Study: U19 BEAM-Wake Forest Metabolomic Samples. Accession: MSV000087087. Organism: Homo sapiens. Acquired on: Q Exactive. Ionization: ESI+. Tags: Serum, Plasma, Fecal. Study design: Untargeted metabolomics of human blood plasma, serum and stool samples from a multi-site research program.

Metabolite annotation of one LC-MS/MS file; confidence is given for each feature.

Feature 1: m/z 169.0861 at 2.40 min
strong (>30%): 95.0855 [C7H11+] 123.0806 [C8H11O+] 81.0700 [C6H9+] 79.0544 [C6H7+]
medium (5-30%): 105.0700 [C8H9+] 151.0755 [C9H11O2+] 67.0546 [C5H7+] 111.0806 [C7H11O+] 96.0889 124.0840
Annotation?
Ion formula C9H13O3+; adduct and structure open.

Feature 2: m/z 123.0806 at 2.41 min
strong (>30%): 79.0544 [C6H7+] 95.0855 [C7H11+] 123.0806 [C8H11O+ (precursor)] 67.0545 [C5H7+] 81.0700 [C6H9+]
medium (5-30%): 105.0700 [C8H9+] 79.0180 [C5H3O+] 95.0491 [C6H7O+] 107.0856 93.0699 [C7H9+]
Annotation?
Ion formula C8H11O+; adduct and structure open.

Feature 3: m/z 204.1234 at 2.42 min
strong (>30%): 123.0806 [C8H11O+] 187.0968 [C9H15O4+] 141.0913 [C8H13O2+] 169.0860 [C9H13O3+] 151.0755 [C9H11O2+]
medium (5-30%): 95.0855 [C7H11+] 81.0700 [C6H9+] 124.0840 79.0544 [C6H7+] 105.0700 [C8H9+]
What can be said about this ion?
Ion formula C9H18NO4+; adduct and structure open.

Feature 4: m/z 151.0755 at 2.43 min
strong (>30%): 123.0806 [C8H11O+]
medium (5-30%): 93.0699 [C7H9+] 107.0856 [C8H11+] 95.0855 [C7H11+] 79.0544 [C6H7+] 111.0442 [C6H7O2+] 105.0700 [C8H9+] 125.0600 [C7H9O2+] 128.0195 125.0963
Best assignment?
Ion formula C9H11O2+; adduct and structure open.

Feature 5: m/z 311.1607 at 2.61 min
strong (>30%): 311.1603 [C15H23N2O5+ (precursor)]
medium (5-30%): 141.0662 [C6H9N2O2+] 194.1181 [C11H16NO2+] 293.1497 [C15H21N2O4+] 71.0858 [C5H11+]
weak (<5%): 99.0805 [C6H11O+] 130.0654 [C9H8N+] 125.0964 [C8H13O+] 142.0694 99.0441 [C5H7O2+]
What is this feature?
Best formula C15H22N2O5 as [M+H]+; not identified further.

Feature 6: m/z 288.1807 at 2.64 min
strong (>30%): 128.0708 [C6H10NO2+] 174.0763 [C7H12NO4+] 156.0656 [C7H10NO3+]
medium (5-30%): 288.1808 [C14H26NO5+ (precursor)] 101.0598 [C5H9O2+] 129.0741 84.0809 [C5H10N+] 157.0689 126.0916 [C7H12NO+] 175.0798
What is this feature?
C14H26NO5+; most likely C14H25NO5 as [M+H]+. No structure assigned.

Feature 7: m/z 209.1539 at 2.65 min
strong (>30%): 123.0806 [C8H11O+] 133.1014 [C10H13+] 99.0441 [C5H7O2+] 151.1118 [C10H15O+] 153.0910 [C9H13O2+] 99.0804 [C6H11O+] 93.0699 [C7H9+] 125.0963 [C8H13O+] 121.1013 [C9H13+] 71.0494 [C4H7O+]
Best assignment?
Precursor ion composition C13H21O2+; no structure assigned.

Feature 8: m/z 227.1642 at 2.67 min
strong (>30%): 121.1013 [C9H13+] 123.0806 [C8H11O+] 151.1118 [C10H15O+] 209.1539 [C13H21O2+] 133.1014 [C10H13+]
medium (5-30%): 109.1013 [C8H13+] 99.0805 71.0494 [C4H7O+] 163.1117 [C11H15O+] 99.0441 [C5H7O2+]
What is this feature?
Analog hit: 7-methylidene-10-oxo-4-propan-2-ylundec-5-enoic acid | C=C(C=CC(CCC(=O)O)C(C)C)CCC(C)=O | [M+H]+ | delta -26.0157 | -C2H2. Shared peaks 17, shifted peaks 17. Ion C13H23O3+, neutral C13H22O3. The link is tentative.

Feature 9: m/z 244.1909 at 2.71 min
strong (>30%): 59.0496 [C3H7O+] 172.1333 [C9H18NO2+] 186.1492 [C10H20NO2+]
medium (5-30%): 211.1332 121.1014 [C9H13+] 123.0806 [C8H11O+] 168.1384 [C10H18NO+] 193.1228 154.1228 [C9H16NO+] 209.1540 [C13H21O2+]
What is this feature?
Ion formula C13H26NO3+; adduct and structure open.

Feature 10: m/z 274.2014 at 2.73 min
strong (>30%): 99.0442 [C5H7O2+] 125.0964 [C8H13O+] 274.2014 [C14H28NO4+ (precursor)] 107.0857 [C8H11+] 181.0863 160.0605 [C6H10NO4+] 109.1014 [C8H13+] 239.1278
medium (5-30%): 143.1070 [C8H15O2+] 199.0968
Which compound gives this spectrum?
Best ion formula, uncertain: C14H28NO4+.

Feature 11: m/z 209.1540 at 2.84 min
strong (>30%): 123.0807 [C8H11O+] 151.1119 [C10H15O+] 109.1014 [C8H13+] 133.1015 [C10H13+] 99.0441 [C5H7O2+] 71.0494 [C4H7O+] 209.1539 [C13H21O2+ (precursor)]
medium (5-30%): 149.1326 [C11H17+] 107.0856 [C8H11+] 99.0805 [C6H11O+]
What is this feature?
Ion formula C13H21O2+; adduct and structure open.

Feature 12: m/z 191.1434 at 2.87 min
strong (>30%): 133.1015 [C10H13+] 191.1435 [C13H19O+ (precursor)]
medium (5-30%): 173.1328 [C13H17+] 135.0808 [C9H11O+] 131.0859 [C10H11+] 107.0857 [C8H11+] 119.0858 [C9H11+] 105.0700 [C8H9+] 149.1327 [C11H17+] 145.1015 [C11H13+]
Which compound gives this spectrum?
Ion formula C13H19O+; adduct and structure open.

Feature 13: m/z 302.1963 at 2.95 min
strong (>30%): 267.1591 [C15H23O4+] 209.1175 [C12H17O3+] 180.1021 132.0294
medium (5-30%): 249.1485 [C15H21O3+] 285.1234 268.1624 124.0760 167.1067 [C10H15O2+] 258.1125
Which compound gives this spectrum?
Ion formula C15H28NO5+; adduct and structure open.

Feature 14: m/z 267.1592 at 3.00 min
strong (>30%): 209.1175 [C12H17O3+] 267.1587 [C15H23O4+ (precursor)]
medium (5-30%): 249.1485 [C15H21O3+] 191.1069 [C12H15O2+] 125.0600 [C7H9O2+] 149.0962 [C10H13O+] 167.1067 [C10H15O2+] 210.1208 121.1014 [C9H13+] 101.0598 [C5H9O2+]
What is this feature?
Ion formula C15H23O4+; adduct and structure open.

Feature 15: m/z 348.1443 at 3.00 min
strong (>30%): 295.0965 [C18H15O4+]
medium (5-30%): 277.0858 [C18H13O3+] 296.0998 253.0859 [C16H13O3+] 313.1070 [C18H17O5+] 278.0893 121.0286 [C7H5O2+]
weak (<5%): 267.1016 249.0909 254.0892
Annotation?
Ion formula C18H22NO6+; adduct and structure open.

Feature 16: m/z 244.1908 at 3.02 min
strong (>30%): 198.1857 [C12H24NO+]
medium (5-30%): 209.1175 183.1019 191.1070 163.1117 [C11H15O+] 199.1891 244.1908 [C13H26NO3+ (precursor)] 227.1277 81.0700 [C6H9+] 125.0963 [C8H13O+]
What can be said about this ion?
C13H26NO3+; most likely C13H25NO3 as [M+H]+. No structure assigned.

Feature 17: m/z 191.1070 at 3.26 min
strong (>30%): 133.1015 [C10H13+] 191.1070 [C12H15O2+ (precursor)] 163.1117 [C11H15O+] 145.1014 [C11H13+] 131.0858 [C10H11+] 109.0650 [C7H9O+] 119.0858 [C9H11+] 105.0701 [C8H9+]
medium (5-30%): 173.0963 [C12H13O+] 173.1328
What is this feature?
Ion formula C12H15O2+; adduct and structure open.

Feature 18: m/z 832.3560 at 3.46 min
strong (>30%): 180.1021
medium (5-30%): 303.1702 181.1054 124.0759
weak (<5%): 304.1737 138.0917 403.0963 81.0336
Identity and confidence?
Unknown.

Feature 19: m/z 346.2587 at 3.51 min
strong (>30%): 211.1695 [C13H23O2+] 311.2217 [C18H31O4+] 193.1592 293.2111 [C18H29O3+] 127.1120 [C8H15O+] 275.2006 [C18H27O2+] 143.0705 [C7H11O3+] 107.0856 [C8H11+] 155.1067 [C9H15O2+] 175.1483 [C13H19+]
What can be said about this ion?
C18H36NO5+; most likely C18H32O5 as [M+NH4]+. No structure assigned.

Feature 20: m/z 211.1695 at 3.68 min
strong (>30%): 135.1171 [C10H15+] 99.0441 [C5H7O2+] 175.1483 [C13H19+] 149.0598 133.1015 [C10H13+]
medium (5-30%): 105.0336 119.0857 107.0856 [C8H11+] 93.0699 [C7H9+] 71.0494 [C4H7O+]
What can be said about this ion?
C13H23O2+; most likely C13H22O2 as [M+H]+. No structure assigned.

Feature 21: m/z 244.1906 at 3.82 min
strong (>30%): 226.1802 [C13H24NO2+] 180.1749 [C12H22N+]
medium (5-30%): 163.1482 [C12H19+] 208.1699 [C13H22NO+] 227.1836 81.0700 [C6H9+] 107.0857 [C8H11+] 83.0856 [C6H11+] 97.1012 [C7H13+] 95.0856 [C7H11+]
What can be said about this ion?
C13H26NO3+; most likely C13H25NO3 as [M+H]+. No structure assigned.
Possible structures for C13H25NO3 [M+H]+ (probability): 13-amino-13-oxotridecanoic acid, NC(=O)CCCCCCCCCCCC(=O)O (in silico): 0.21; other: 0.79

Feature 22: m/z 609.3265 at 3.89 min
strong (>30%): 166.0864 [C9H12NO2+] 168.1020 [C9H14NO2+]
medium (5-30%): 293.1861 [C16H25N2O3+] 180.1022 [C10H14NO2+] 148.0759 [C9H10NO+] 291.1705 [C16H23N2O3+] 167.0898 150.0916 [C9H12NO+] 275.1754 [C16H23N2O2+] 136.1126 [C9H14N+]
Best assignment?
Ion formula C33H45N4O7+; adduct and structure open. Class: Tetrapyrroles and derivatives.

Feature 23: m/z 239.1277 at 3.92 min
strong (>30%): 105.0336 [C7H5O+] 163.0753 [C10H11O2+] 59.0496 [C3H7O+]
medium (5-30%): 164.0788 106.0369
weak (<5%): 57.0340 117.0911 60.0529 123.0442 91.0542
Best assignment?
C13H19O4+; most likely C13H18O4 as [M+H]+. No structure assigned. Class: Benzene and substituted derivatives.
Possible structures for C13H18O4 [M+H]+ (probability): 1-(1-hydroxypropan-2-yloxy)propan-2-yl benzoate, CC(CO)OCC(C)OC(=O)c1ccccc1: 0.05; 3-(3-hydroxypropoxy)propyl benzoate, O=C(OCCCOCCCO)c1ccccc1: 0.04; 1-(2-hydroxypropoxy)propan-2-yl benzoate, CC(O)COCC(C)OC(=O)c1ccccc1: 0.03; other: 0.88

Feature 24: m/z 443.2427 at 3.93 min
strong (>30%): 95.0491 [C6H7O+]
medium (5-30%): 389.2108 [C26H29O3+] 407.2216 [C26H31O4+] 81.0336 [C5H5O+] 107.0856 [C8H11+] 121.1013 [C9H13+] 145.0650 [C10H9O+] 173.0963 [C12H13O+] 119.0857 [C9H11+] 67.0546 [C5H7+]
What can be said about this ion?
Ion formula C26H35O6+; adduct and structure open.

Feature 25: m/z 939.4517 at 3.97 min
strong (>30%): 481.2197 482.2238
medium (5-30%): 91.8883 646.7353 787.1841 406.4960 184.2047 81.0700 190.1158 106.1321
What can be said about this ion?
Not annotated.

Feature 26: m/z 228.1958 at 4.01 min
strong (>30%): 95.0856 [C7H11+] 109.1013 [C8H13+] 175.1484 [C13H19+] 81.0701 [C6H9+] 83.0857 [C6H11+] 67.0546 [C5H7+] 133.1015 [C10H13+] 97.1013 [C7H13+]
medium (5-30%): 193.1593 [C13H21O+] 55.0547 [C4H7+]
What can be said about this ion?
Ion formula C13H26NO2+; adduct and structure open.

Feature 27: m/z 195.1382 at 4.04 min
strong (>30%): 81.0700 [C6H9+] 93.0699 [C7H9+] 89.0597 67.0546 [C5H7+] 95.0855 [C7H11+] 135.1171 [C10H15+] 107.0856 [C8H11+] 133.1015 [C10H13+]
medium (5-30%): 195.1384 [C12H19O2+ (precursor)] 149.1327 [C11H17+]
What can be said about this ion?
Ion formula C12H19O2+; adduct and structure open.

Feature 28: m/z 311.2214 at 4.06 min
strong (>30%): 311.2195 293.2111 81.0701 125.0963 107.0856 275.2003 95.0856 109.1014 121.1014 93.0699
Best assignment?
Not annotated.

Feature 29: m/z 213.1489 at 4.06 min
strong (>30%): 81.0701 [C6H9+] 93.0699 [C7H9+] 67.0546 [C5H7+] 149.1327 [C11H17+] 95.0856 [C7H11+] 107.0856 [C8H11+]
medium (5-30%): 135.1172 [C10H15+] 83.0857 [C6H11+] 133.1015 [C10H13+] 79.0544 [C6H7+]
Best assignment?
Ion formula C12H21O3+; adduct and structure open.

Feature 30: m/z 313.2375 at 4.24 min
strong (>30%): 163.0753 [C10H11O2+] 295.2267 [C18H31O3+] 277.2162 [C18H29O2+] 109.1013 [C8H13+] 173.1174 [C9H17O3+] 190.1228 149.0598 [C9H9O2+] 95.0855 [C7H11+] 155.1068 [C9H15O2+] 81.0700 [C6H9+]
Which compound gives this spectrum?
C18H33O4+; most likely C18H32O4 as [M+H]+. No structure assigned.

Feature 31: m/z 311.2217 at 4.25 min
strong (>30%): 275.2003 [C18H27O2+] 109.1013 [C8H13+] 95.0855 [C7H11+] 155.1067 [C9H15O2+] 107.0856 [C8H11+] 93.0699 [C7H9+] 67.0545 [C5H7+] 81.0700 [C6H9+] 277.2162 133.1015 [C10H13+]
Best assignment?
Ion formula C18H31O4+; adduct and structure open.

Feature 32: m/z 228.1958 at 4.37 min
strong (>30%): 95.0856 [C7H11+] 109.1014 [C8H13+] 175.1484 [C13H19+] 81.0701 [C6H9+] 83.0857 [C6H11+] 67.0546 [C5H7+] 149.0600
medium (5-30%): 97.1013 [C7H13+] 133.1015 [C10H13+] 55.0548 [C4H7+]
Identity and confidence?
Ion formula C13H26NO2+; adduct and structure open. Class: Fatty Acyls.

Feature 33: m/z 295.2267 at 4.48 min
strong (>30%): 177.1640 [C13H21+] 95.0855 [C7H11+] 81.0700 [C6H9+] 121.1014 [C9H13+] 107.0856 [C8H11+] 109.1014 [C8H13+] 135.1171 [C10H15+] 67.0546 [C5H7+] 69.0702 [C5H9+] 279.2318
Annotation?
Ion formula C18H31O3+; adduct and structure open.

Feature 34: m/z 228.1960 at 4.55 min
strong (>30%): 95.0856 [C7H11+] 109.1014 [C8H13+] 175.1485 [C13H19+] 83.0857 [C6H11+] 81.0701 [C6H9+] 67.0546 [C5H7+] 149.0600 97.1013 [C7H13+]
medium (5-30%): 193.1592 [C13H21O+] 133.1017 [C10H13+]
Best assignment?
Ion formula C13H26NO2+; adduct and structure open.

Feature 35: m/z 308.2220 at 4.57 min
strong (>30%): 109.1013 [C8H13+] 127.1120 [C8H15O+] 134.0967 [C9H12N+] 209.1540 [C13H21O2+] 227.1642 [C13H23O3+]
medium (5-30%): 151.1119 [C10H15O+] 269.1360 123.0806 [C8H11O+] 191.1433 [C13H19O+] 85.0649 [C5H9O+]
Identity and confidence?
Ion formula C18H30NO3+; adduct and structure open.

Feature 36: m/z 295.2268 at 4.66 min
strong (>30%): 71.0858 [C5H11+] 95.0856 [C7H11+] 99.0805 [C6H11O+] 81.0700 [C6H9+] 151.1119 [C10H15O+] 137.0965 [C9H13O+] 67.0546 [C5H7+] 277.2163 [C18H29O2+] 163.1118 [C11H15O+] 93.0700 [C7H9+]
Identity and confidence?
Ion formula C18H31O3+; adduct and structure open.

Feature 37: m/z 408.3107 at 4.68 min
strong (>30%): 309.2576 [C23H33+] 355.2632 [C24H35O2+] 373.2737 [C24H37O3+] 145.1014 [C11H13+]
medium (5-30%): 310.2610 337.2526 [C24H33O+] 356.2666 391.2842 [C24H39O4+] 374.2771 149.1326 [C11H17+]
Best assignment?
Formula C24H38O4, ion [M+NH4]+. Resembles 12-Ketolithocholic acid (CC(CCC(=O)O)C1CCC2C3CCC4CC(O)CCC4(C)C3CC(=O)C12C) but not peak for peak; possibly an isomer.

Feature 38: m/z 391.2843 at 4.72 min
strong (>30%): 309.2577 [C23H33+] 355.2632 [C24H35O2+] 145.1014 [C11H13+]
medium (5-30%): 310.2610 373.2737 [C24H37O3+] 337.2526 [C24H33O+] 149.1326 [C11H17+] 149.0235 356.2666 215.1795 [C16H23+]
Best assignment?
12-Ketolithocholic acid, C24H38O4, [M+H]+, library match (level 2). SMILES CC(CCC(=O)O)C1CCC2C3CCC4CC(O)CCC4(C)C3CC(=O)C12C May be an in-source fragment of 37.
